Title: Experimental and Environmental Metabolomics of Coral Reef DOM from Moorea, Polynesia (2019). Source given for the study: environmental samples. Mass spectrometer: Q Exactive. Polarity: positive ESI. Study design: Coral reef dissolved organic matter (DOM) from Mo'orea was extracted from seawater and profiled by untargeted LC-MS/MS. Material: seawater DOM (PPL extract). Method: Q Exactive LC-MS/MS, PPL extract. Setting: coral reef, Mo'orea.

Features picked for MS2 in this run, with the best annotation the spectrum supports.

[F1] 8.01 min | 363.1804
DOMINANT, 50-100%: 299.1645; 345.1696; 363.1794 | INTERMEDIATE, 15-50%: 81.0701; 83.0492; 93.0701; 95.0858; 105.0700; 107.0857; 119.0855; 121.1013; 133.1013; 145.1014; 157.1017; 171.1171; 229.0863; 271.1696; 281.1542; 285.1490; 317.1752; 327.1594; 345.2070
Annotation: Ion formula C20H27O6+; adduct and structure open. Confidence 1.00.
Annotated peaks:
81.0701 C6H9+
83.0492 C5H7O+
93.0701 C7H9+
95.0858 C7H11+
105.0700 C8H9+
107.0857 C8H11+
119.0855 C9H11+
121.1013 C9H13+
133.1013 C10H13+
145.1014 C11H13+
157.1017 C12H13+
171.1171 C13H15+ (C7H12O6 lost)
229.0863 C14H13O3+ (C6H14O3 lost)
271.1696 C18H23O2+ (C2H4O4 lost)
281.1542 C19H21O2+ (CH6O4 lost)
285.1490 C18H21O3+ (C2H6O3 lost)
299.1645 C19H23O3+ (CH2O2 + H2O lost)
317.1752 C19H25O4+ (CH2O2 lost)
327.1594 C20H23O4+ (2 H2O lost)
345.1696 C20H25O5+ (H2O lost)
363.1794 C20H27O6+ precursor

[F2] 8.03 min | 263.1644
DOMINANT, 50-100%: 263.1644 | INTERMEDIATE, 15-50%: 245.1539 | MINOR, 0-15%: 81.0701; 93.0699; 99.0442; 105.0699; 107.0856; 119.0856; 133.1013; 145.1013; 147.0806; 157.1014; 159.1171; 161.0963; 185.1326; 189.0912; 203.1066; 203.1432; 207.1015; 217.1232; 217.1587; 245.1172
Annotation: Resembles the [M+H-H2O]+ spectrum of artemisinin (CC1CCC2C(C)C(=O)OC3OC4(C)CCC1C32OO4, m/z 265.1434); the precursor differs by +CH2 -O. That gives C16H23O3+. Treat the relationship as a lead only.
Annotated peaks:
81.0701 C6H9+ (C10H14O3 lost)
93.0699 C7H9+ (C9H14O3 lost)
99.0442 C5H7O2+ (C11H16O lost)
105.0699 C8H9+ (C8H14O3 lost)
107.0856 C8H11+ (C8H12O3 lost)
119.0856 C9H11+ (C7H12O3 lost)
133.1013 C10H13+ (C6H10O3 lost)
145.1013 C11H13+ (C5H10O3 lost)
147.0806 C10H11O+ (C6H12O2 lost)
157.1014 C12H13+ (C4H10O3 lost)
159.1171 C12H15+ (C4H8O3 lost)
161.0963 C11H13O+ (C5H10O2 lost)
185.1326 C14H17+ (C2H6O3 lost)
189.0912 C12H13O2+ (C4H10O lost)
203.1432 C14H19O+ (C2H4O2 lost)
207.1015 C12H15O3+ (C4H8 lost)
217.1587 C15H21O+ (CH2O2 lost)
245.1539 C16H21O2+ (H2O lost)
263.1644 C16H23O3+ precursor

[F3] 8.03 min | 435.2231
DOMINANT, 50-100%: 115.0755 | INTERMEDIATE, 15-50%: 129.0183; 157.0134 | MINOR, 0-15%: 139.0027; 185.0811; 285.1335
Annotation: C20H35O10+; most likely C20H34O10 as [M+H]+. No structure assigned. Confidence 0.95.
Annotated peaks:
115.0755 C6H11O2+
129.0183 C5H5O4+
157.0134 C6H5O5+
185.0811 C9H13O4+
285.1335 C14H21O6+ (C6H14O4 lost)

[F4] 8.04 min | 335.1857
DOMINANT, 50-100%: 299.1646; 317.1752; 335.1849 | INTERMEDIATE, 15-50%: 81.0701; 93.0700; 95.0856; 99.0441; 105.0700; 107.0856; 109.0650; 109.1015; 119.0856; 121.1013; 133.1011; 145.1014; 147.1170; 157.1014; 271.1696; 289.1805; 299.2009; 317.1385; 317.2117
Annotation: Ion formula C19H27O5+; adduct and structure open. Confidence 1.00.
Annotated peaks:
81.0701 C6H9+
93.0700 C7H9+
95.0856 C7H11+
99.0441 C5H7O2+
105.0700 C8H9+
107.0856 C8H11+
109.0650 C7H9O+
109.1015 C8H13+
119.0856 C9H11+
121.1013 C9H13+
133.1011 C10H13+
145.1014 C11H13+ (C8H14O5 lost)
147.1170 C11H15+ (C8H12O5 lost)
157.1014 C12H13+ (C7H14O5 lost)
271.1696 C18H23O2+ (CH2O2 + H2O lost)
289.1805 C18H25O3+ (CH2O2 lost)
299.1646 C19H23O3+ (2 H2O lost)
317.1752 C19H25O4+ (H2O lost)
335.1849 C19H27O5+ precursor

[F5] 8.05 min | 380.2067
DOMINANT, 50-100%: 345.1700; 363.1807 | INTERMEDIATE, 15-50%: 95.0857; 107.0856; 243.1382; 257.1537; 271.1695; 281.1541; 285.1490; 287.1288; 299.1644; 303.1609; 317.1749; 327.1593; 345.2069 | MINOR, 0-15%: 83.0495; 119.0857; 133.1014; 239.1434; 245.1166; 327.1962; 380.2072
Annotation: C20H30NO6+; most likely C20H26O6 as [M+NH4]+. No structure assigned. Confidence 0.96.
Annotated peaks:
83.0495 C5H7O+
95.0857 C7H11+
107.0856 C8H11+
119.0857 C9H11+
133.1014 C10H13+
239.1434 C17H19O+ (C3H11NO5 lost)
243.1382 C16H19O2+ (C4H11NO4 lost)
245.1166 C15H17O3+ (C5H13NO3 lost)
257.1537 C17H21O2+ (C3H9NO4 lost)
271.1695 C18H23O2+ (C2H7NO4 lost)
281.1541 C19H21O2+ (CH9NO4 lost)
285.1490 C18H21O3+ (C2H9NO3 lost)
287.1288 C17H19O4+ (C3H11NO2 lost)
299.1644 C19H23O3+ (CH7NO3 lost)
317.1749 C19H25O4+ (CH5NO2 lost)
327.1593 C20H23O4+ (2 H2O + NH3 lost)
345.1700 C20H25O5+ (H2O + NH3 lost)
363.1807 C20H27O6+ (NH3 lost)
380.2072 C20H30NO6+ precursor
